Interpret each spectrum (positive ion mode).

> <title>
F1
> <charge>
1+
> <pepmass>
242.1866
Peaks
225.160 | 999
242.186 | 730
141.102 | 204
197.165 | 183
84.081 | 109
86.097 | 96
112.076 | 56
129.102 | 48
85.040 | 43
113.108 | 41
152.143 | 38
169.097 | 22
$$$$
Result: Ion C12H24N3O2+, likely [M+H]+ of C12H23N3O2; structure open. Elutes at 56 s.
Peaks: 84.081: C5H10N+ | 85.040: C3H5N2O+ | 86.097: C5H12N+ | 112.076: C6H10NO+ | 113.108: C6H13N2+ | 129.102: C6H13N2O+ | 141.102: C7H13N2O+ | 197.165: C11H21N2O+ (CH3NO lost) | 225.160: C12H21N2O2+ (NH3 lost) | 242.186: C12H24N3O2+ precursor
Possible structures for C12H23N3O2 [M+H]+ (probability): 3-(4-aminobutyl)-6-(2-methylpropyl)piperazine-2,5-dione, CC(C)CC1NC(=O)C(CCCCN)NC1=O: 0.40 | 3-(4-aminobutyl)-6-[(2S)-butan-2-yl]piperazine-2,5-dione, CCC(C)C1NC(=O)C(CCCCN)NC1=O (in silico): 0.10 | not listed: 0.50

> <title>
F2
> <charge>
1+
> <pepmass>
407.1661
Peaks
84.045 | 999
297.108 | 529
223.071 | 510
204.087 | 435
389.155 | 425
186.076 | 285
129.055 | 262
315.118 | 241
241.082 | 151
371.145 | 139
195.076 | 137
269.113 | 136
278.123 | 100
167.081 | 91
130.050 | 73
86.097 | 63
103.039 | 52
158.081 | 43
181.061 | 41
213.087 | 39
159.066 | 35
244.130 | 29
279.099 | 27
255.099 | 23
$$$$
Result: Ion C16H27N2O10+, likely [M+H]+ of C16H26N2O10; structure open. Elutes at 55 s.
Peaks: 84.045: C4H6NO+ | 86.097: C5H12N+ | 103.039: C4H7O3+ | 129.055: C6H9O3+ | 130.050: C5H8NO3+ | 158.081: C7H12NO3+ | 167.081: C8H11N2O2+ | 181.061: C8H9N2O3+ | 186.076: C8H12NO4+ | 195.076: C9H11N2O3+ | 204.087: C8H14NO5+ | 223.071: C10H11N2O4+ | 241.082: C10H13N2O5+ | 269.113: C12H17N2O5+ | 278.123: C11H20NO7+ | 297.108: C13H17N2O6+ | 315.118: C13H19N2O7+ (C3H8O3 lost) | 371.145: C16H23N2O8+ (2 H2O lost) | 389.155: C16H25N2O9+ (H2O lost)

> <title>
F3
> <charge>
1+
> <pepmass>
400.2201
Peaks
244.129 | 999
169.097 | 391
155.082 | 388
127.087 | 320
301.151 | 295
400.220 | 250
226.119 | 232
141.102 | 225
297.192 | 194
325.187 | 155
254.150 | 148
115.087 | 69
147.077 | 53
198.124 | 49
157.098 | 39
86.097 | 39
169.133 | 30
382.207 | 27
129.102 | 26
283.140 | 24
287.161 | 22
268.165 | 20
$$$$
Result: Ion C17H30N5O6+, likely [M+H]+ of C17H29N5O6; structure open. Class: Polypeptides. Elutes at 55 s.
Peaks: 115.087: C5H11N2O+ | 127.087: C6H11N2O+ | 141.102: C7H13N2O+ | 147.077: C5H11N2O3+ | 155.082: C7H11N2O2+ | 169.097: C8H13N2O2+ | 198.124: C9H16N3O2+ | 226.119: C10H16N3O3+ | 244.129: C10H18N3O4+ | 254.150: C12H20N3O3+ | 297.192: C14H25N4O3+ | 301.151: C12H21N4O5+ (C5H9NO lost) | 325.187: C15H25N4O4+ (C2H5NO2 lost) | 400.220: C17H30N5O6+ precursor
Possible structures for C17H29N5O6 [M+H]+ (probability): CC(NC(=O)C1CCCN1C(=O)CNC(=O)C(N)C(C)C)C(=O)NCC(=O)O (in silico): 0.23 | not listed: 0.77

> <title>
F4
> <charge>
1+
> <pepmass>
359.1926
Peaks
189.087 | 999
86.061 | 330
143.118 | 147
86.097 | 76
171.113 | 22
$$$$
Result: Ion C15H27N4O6+, likely [M+H]+ of C15H26N4O6; structure open. Elutes at 57 s.
Peaks: 86.061: C4H8NO+ | 86.097: C5H12N+ | 143.118: C7H15N2O+ | 189.087: C7H13N2O4+
Possible structures for C15H26N4O6 [M+H]+ (probability): CC(C)CC(NC(=O)CN)C(=O)N1CC(O)CC1C(=O)NCC(=O)O (in silico): 0.10 | CCC(C)C(NC(=O)CN)C(=O)N1CC(O)CC1C(=O)NCC(=O)O (in silico): 0.04 | not listed: 0.86

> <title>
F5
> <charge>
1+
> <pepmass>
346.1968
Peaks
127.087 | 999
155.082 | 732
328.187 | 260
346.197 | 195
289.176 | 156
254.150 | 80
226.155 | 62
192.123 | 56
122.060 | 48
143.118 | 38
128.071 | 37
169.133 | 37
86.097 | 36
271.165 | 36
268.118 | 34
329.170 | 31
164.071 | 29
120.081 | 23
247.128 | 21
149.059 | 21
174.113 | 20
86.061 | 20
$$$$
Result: Best ion formula, uncertain: C15H28N3O6+. Elutes at 53 s.
Peaks: 122.060: C7H8NO+ | 127.087: C6H11N2O+ | 155.082: C7H11N2O2+ | 192.123: C8H18NO4+ | 226.155: C11H20N3O2+ | 254.150: C12H20N3O3+ (C3H8O3 lost) | 289.176: C13H25N2O5+ (C2H3NO lost) | 328.187: C15H26N3O5+ (H2O lost) | 346.197: C15H28N3O6+ precursor

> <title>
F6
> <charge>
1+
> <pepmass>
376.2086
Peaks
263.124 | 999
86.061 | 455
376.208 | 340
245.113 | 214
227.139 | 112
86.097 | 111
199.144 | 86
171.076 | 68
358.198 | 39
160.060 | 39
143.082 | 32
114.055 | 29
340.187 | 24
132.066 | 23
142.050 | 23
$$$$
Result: Ion C16H30N3O7+, likely [M+H]+ of C16H29N3O7; structure open. Elutes at 52 s.
Peaks: 86.061: C4H8NO+ | 86.097: C5H12N+ | 171.076: C7H11N2O3+ | 199.144: C10H19N2O2+ | 227.139: C11H19N2O3+ | 245.113: C10H17N2O5+ | 263.124: C10H19N2O6+ | 376.208: C16H30N3O7+ precursor

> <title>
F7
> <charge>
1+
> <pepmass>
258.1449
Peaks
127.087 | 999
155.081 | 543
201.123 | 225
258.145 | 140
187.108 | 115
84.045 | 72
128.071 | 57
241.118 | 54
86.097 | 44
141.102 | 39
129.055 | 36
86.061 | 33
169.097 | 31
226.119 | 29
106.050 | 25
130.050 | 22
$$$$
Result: Ion formula C11H20N3O4+; adduct and structure open. Class: Polypeptides. Elutes at 49 s.
Peaks: 84.045: C4H6NO+ | 86.097: C5H12N+ | 127.087: C6H11N2O+ | 128.071: C6H10NO2+ | 155.081: C7H11N2O2+ | 187.108: C8H15N2O3+ (C3H5NO lost) | 201.123: C9H17N2O3+ (C2H3NO lost) | 241.118: C11H17N2O4+ (NH3 lost) | 258.145: C11H20N3O4+ precursor

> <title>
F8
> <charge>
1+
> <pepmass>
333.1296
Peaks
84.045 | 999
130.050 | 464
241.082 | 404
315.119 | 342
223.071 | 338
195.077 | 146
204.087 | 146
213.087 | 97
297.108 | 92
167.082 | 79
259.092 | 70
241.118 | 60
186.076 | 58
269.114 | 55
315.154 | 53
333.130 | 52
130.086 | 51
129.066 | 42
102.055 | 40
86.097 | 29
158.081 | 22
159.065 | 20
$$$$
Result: Ion formula C13H21N2O8+; adduct and structure open. Elutes at 54 s.
Peaks: 84.045: C4H6NO+ | 102.055: C4H8NO2+ | 129.066: C5H9N2O2+ | 130.050: C5H8NO3+ | 130.086: C6H12NO2+ | 167.082: C8H11N2O2+ | 186.076: C8H12NO4+ | 195.077: C9H11N2O3+ | 204.087: C8H14NO5+ | 213.087: C9H13N2O4+ | 223.071: C10H11N2O4+ | 241.082: C10H13N2O5+ (C3H8O3 lost) | 259.092: C10H15N2O6+ (C3H6O2 lost) | 269.114: C12H17N2O5+ (CH2O2 + H2O lost) | 297.108: C13H17N2O6+ (2 H2O lost) | 315.119: C13H19N2O7+ (H2O lost) | 333.130: C13H21N2O8+ precursor

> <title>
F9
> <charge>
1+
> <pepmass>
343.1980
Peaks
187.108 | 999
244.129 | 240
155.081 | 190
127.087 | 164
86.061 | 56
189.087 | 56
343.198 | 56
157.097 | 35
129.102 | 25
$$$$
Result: Ion C15H27N4O5+, likely [M+H]+ of C15H26N4O5; structure open. Elutes at 53 s.
Peaks: 86.061: C4H8NO+ | 127.087: C6H11N2O+ | 155.081: C7H11N2O2+ | 187.108: C8H15N2O3+ | 189.087: C7H13N2O4+ | 244.129: C10H18N3O4+ (C5H9NO lost) | 343.198: C15H27N4O5+ precursor
Possible structures for C15H26N4O5 [M+H]+ (probability): CC(NC(=O)C1CCCN1C(=O)CNC(=O)C(N)C(C)C)C(=O)O (in silico): 0.22 | not listed: 0.78

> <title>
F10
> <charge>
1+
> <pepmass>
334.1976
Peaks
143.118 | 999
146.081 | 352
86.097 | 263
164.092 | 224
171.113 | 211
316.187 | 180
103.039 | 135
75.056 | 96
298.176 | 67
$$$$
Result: Ion C14H28N3O6+, likely [M+H]+ of C14H27N3O6; structure open. Class: Carboxylic acids and derivatives. Elutes at 58 s.
Peaks: 75.056: C2H7N2O+ | 86.097: C5H12N+ | 103.039: C4H7O3+ | 143.118: C7H15N2O+ | 146.081: C6H12NO3+ | 164.092: C6H14NO4+ | 171.113: C8H15N2O2+ | 298.176: C14H24N3O4+ (2 H2O lost) | 316.187: C14H26N3O5+ (H2O lost)

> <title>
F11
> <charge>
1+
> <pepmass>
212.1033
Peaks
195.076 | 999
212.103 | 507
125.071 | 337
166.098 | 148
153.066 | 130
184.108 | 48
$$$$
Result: Ion formula C9H14N3O3+; adduct and structure open. Elutes at 50 s.
Peaks: 125.071: C6H9N2O+ (C3H5NO2 lost) | 153.066: C7H9N2O2+ (C2H5NO lost) | 166.098: C8H12N3O+ (CH2O2 lost) | 184.108: C8H14N3O2+ (CO lost) | 195.076: C9H11N2O3+ (NH3 lost) | 212.103: C9H14N3O3+ precursor

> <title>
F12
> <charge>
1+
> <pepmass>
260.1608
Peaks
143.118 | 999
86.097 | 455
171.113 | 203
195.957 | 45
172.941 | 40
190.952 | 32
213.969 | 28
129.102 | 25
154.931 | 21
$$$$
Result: Ion C11H22N3O4+, likely [M+H]+ of C11H21N3O4; structure open. Elutes at 57 s.
Peaks: 86.097: C5H12N+ | 143.118: C7H15N2O+ | 171.113: C8H15N2O2+ (C3H7NO2 lost)
Possible structures for C11H21N3O4 [M+H]+ (probability): Gly-Ile-Ala, CCC(C)C(NC(=O)CN)C(=O)NC(C)C(=O)O: 0.22 | Gly-Leu-Ala, CC(C)CC(NC(=O)CN)C(=O)NC(C)C(=O)O: 0.06 | Gly-Ala-Ile, CCC(C)C(NC(=O)C(C)NC(=O)CN)C(=O)O: 0.05 | not listed: 0.67

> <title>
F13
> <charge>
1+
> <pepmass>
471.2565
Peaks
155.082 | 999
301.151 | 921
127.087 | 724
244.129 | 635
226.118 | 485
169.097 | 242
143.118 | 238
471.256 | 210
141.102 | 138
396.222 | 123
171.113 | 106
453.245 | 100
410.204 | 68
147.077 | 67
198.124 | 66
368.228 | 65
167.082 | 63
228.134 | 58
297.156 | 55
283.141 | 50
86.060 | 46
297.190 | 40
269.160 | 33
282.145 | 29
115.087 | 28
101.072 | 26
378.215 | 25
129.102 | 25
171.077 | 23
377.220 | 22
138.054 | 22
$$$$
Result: Ion C20H35N6O7+, likely [M+H]+ of C20H34N6O7; structure open. Elutes at 59 s.
Peaks: 86.060: C4H8NO+ | 127.087: C6H11N2O+ | 141.102: C7H13N2O+ | 143.118: C7H15N2O+ | 147.077: C5H11N2O3+ | 155.082: C7H11N2O2+ | 167.082: C8H11N2O2+ | 169.097: C8H13N2O2+ | 171.113: C8H15N2O2+ | 198.124: C9H16N3O2+ | 226.118: C10H16N3O3+ | 228.134: C10H18N3O3+ | 244.129: C10H18N3O4+ | 283.141: C12H19N4O4+ | 297.156: C13H21N4O4+ | 301.151: C12H21N4O5+ | 410.204: C18H28N5O6+ (C2H7NO lost) | 453.245: C20H33N6O6+ (H2O lost) | 471.256: C20H35N6O7+ precursor
Possible structures for C20H34N6O7 [M+H]+ (probability): CC(N)C(=O)NC(C(=O)NCC(=O)N1CCCC1C(=O)NC(C)C(=O)NCC(=O)O)C(C)C (in silico): 0.11 | not listed: 0.89

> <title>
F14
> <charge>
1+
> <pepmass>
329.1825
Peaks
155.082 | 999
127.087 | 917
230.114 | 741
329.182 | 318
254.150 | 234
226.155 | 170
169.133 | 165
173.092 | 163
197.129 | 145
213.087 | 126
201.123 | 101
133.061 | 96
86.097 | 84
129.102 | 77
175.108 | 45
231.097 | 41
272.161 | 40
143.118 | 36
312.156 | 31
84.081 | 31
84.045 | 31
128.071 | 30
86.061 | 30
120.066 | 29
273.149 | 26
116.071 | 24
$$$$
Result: Ion C14H25N4O5+, likely [M+H]+ of C14H24N4O5; structure open. Elutes at 50 s.
Peaks: 86.097: C5H12N+ | 127.087: C6H11N2O+ | 129.102: C6H13N2O+ | 133.061: C4H9N2O3+ | 155.082: C7H11N2O2+ | 169.133: C9H17N2O+ | 173.092: C7H13N2O3+ | 175.108: C7H15N2O3+ | 197.129: C10H17N2O2+ | 201.123: C9H17N2O3+ | 213.087: C9H13N2O4+ | 226.155: C11H20N3O2+ | 230.114: C9H16N3O4+ (C5H9NO lost) | 231.097: C9H15N2O5+ (C5H10N2 lost) | 254.150: C12H20N3O3+ (C2H5NO2 lost) | 329.182: C14H25N4O5+ precursor
Possible structures for C14H24N4O5 [M+H]+ (probability): CC(C)C(NC(=O)C1CCCN1C(=O)CN)C(=O)NCC(=O)O (in silico): 0.19 | not listed: 0.81

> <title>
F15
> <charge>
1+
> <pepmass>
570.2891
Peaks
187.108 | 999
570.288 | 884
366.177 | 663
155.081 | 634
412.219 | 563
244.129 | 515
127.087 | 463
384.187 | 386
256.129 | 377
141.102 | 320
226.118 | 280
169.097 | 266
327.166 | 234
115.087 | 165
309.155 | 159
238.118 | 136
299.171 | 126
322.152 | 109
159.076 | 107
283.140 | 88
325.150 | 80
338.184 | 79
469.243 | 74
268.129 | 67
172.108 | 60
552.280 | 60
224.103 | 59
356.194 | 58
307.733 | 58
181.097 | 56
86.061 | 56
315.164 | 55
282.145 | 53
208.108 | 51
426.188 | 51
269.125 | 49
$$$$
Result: Ion C24H40N7O9+, likely [M+H]+ of C24H39N7O9; structure open. Elutes at 58 s.
Peaks: 86.061: C4H8NO+ | 115.087: C5H11N2O+ | 127.087: C6H11N2O+ | 141.102: C7H13N2O+ | 155.081: C7H11N2O2+ | 159.076: C6H11N2O3+ | 169.097: C8H13N2O2+ | 172.108: C7H14N3O2+ | 181.097: C9H13N2O2+ | 187.108: C8H15N2O3+ | 208.108: C10H14N3O2+ | 224.103: C10H14N3O3+ | 226.118: C10H16N3O3+ | 244.129: C10H18N3O4+ | 256.129: C11H18N3O4+ | 269.125: C11H17N4O4+ | 282.145: C13H20N3O4+ | 283.140: C12H19N4O4+ | 299.171: C12H27O8+ | 322.152: C14H20N5O4+ | 327.166: C13H27O9+ | 338.184: C15H24N5O4+ | 356.194: C15H26N5O5+ | 384.187: C16H26N5O6+ | 412.219: C18H30N5O6+ | 426.188: C19H28N3O8+ | 552.280: C24H38N7O8+ (H2O lost) | 570.288: C24H40N7O9+ precursor

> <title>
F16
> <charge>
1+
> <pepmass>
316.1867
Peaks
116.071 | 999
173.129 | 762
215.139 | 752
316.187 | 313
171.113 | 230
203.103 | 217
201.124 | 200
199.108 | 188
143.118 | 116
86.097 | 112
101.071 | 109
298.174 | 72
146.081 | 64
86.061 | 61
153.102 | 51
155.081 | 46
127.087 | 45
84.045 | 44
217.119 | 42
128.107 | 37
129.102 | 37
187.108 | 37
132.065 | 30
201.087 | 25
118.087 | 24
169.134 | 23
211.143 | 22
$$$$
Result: Ion formula C14H26N3O5+; adduct and structure open. Another ion of the same compound would help confirm this. Possibly an in-source product of F10. Elutes at 56 s.
Peaks: 84.045: C4H6NO+ | 86.061: C4H8NO+ | 86.097: C5H12N+ | 101.071: C4H9N2O+ | 116.071: C5H10NO2+ | 127.087: C6H11N2O+ | 143.118: C7H15N2O+ | 146.081: C6H12NO3+ | 153.102: C8H13N2O+ | 155.081: C7H11N2O2+ | 171.113: C8H15N2O2+ | 173.129: C8H17N2O2+ | 199.108: C9H15N2O3+ | 201.124: C9H17N2O3+ | 203.103: C8H15N2O4+ | 215.139: C10H19N2O3+ | 217.119: C9H17N2O4+ (C5H9NO lost) | 316.187: C14H26N3O5+ precursor

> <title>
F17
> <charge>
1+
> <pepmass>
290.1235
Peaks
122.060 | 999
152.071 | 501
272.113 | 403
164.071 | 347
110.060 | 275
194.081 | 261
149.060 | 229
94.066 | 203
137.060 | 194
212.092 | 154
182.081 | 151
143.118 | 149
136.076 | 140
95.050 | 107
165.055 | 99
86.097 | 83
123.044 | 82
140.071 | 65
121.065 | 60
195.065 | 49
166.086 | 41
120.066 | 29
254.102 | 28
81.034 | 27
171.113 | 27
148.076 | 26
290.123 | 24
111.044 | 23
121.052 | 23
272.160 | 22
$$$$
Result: Ion C12H20NO7+, likely [M+H]+ of C12H19NO7; structure open. Elutes at 55 s.
Peaks: 86.097: C5H12N+ | 94.066: C6H8N+ | 95.050: C6H7O+ | 110.060: C6H8NO+ | 121.065: C8H9O+ | 122.060: C7H8NO+ | 123.044: C7H7O2+ | 136.076: C8H10NO+ | 137.060: C8H9O2+ | 140.071: C7H10NO2+ | 149.060: C9H9O2+ | 152.071: C8H10NO2+ | 164.071: C9H10NO2+ | 165.055: C9H9O3+ | 166.086: C9H12NO2+ | 182.081: C9H12NO3+ | 194.081: C10H12NO3+ (C2H8O4 lost) | 195.065: C10H11O4+ (C2H9NO3 lost) | 212.092: C10H14NO4+ (C2H6O3 lost) | 272.113: C12H18NO6+ (H2O lost) | 290.123: C12H20NO7+ precursor

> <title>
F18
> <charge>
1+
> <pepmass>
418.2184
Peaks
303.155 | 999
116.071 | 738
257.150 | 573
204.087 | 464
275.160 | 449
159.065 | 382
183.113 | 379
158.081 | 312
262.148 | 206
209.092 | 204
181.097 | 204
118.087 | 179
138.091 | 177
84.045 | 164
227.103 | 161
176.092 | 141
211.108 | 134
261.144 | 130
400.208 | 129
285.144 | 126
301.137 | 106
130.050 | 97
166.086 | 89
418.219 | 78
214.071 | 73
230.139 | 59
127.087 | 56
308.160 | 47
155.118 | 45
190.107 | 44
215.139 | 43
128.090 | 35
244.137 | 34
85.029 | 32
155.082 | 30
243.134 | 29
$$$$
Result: Ion C18H32N3O8+, likely [M+H]+ of C18H31N3O8; structure open. Elutes at 57 s.
Peaks: 84.045: C4H6NO+ | 116.071: C5H10NO2+ | 118.087: C5H12NO2+ | 127.087: C6H11N2O+ | 130.050: C5H8NO3+ | 138.091: C8H12NO+ | 155.118: C8H15N2O+ | 158.081: C7H12NO3+ | 159.065: C7H11O4+ | 166.086: C9H12NO2+ | 176.092: C7H14NO4+ | 181.097: C9H13N2O2+ | 183.113: C9H15N2O2+ | 190.107: C8H16NO4+ | 204.087: C8H14NO5+ | 209.092: C10H13N2O3+ | 211.108: C10H15N2O3+ | 214.071: C9H12NO5+ | 215.139: C10H19N2O3+ | 227.103: C10H15N2O4+ | 230.139: C11H20NO4+ | 257.150: C12H21N2O4+ | 261.144: C11H21N2O5+ | 275.160: C12H23N2O5+ | 285.144: C13H21N2O5+ | 303.155: C13H23N2O6+ | 308.160: C15H22N3O4+ | 400.208: C18H30N3O7+ (H2O lost) | 418.219: C18H32N3O8+ precursor
Possible structures for C18H31N3O8 [M+H]+ (probability): CC(C)C(NC(=O)C(N)CCC(=O)OCC(O)CO)C(=O)N1CCCC1C(=O)O (in silico): 0.18 | not listed: 0.82

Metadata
Sample origin: Pseudomonas sp.
Mass spectrometer: Q-Exactive
Sample metadata: strain: SVMP4
Dataset: Non-targted MS/MS Natural Product Screening of Pseudomonas strains
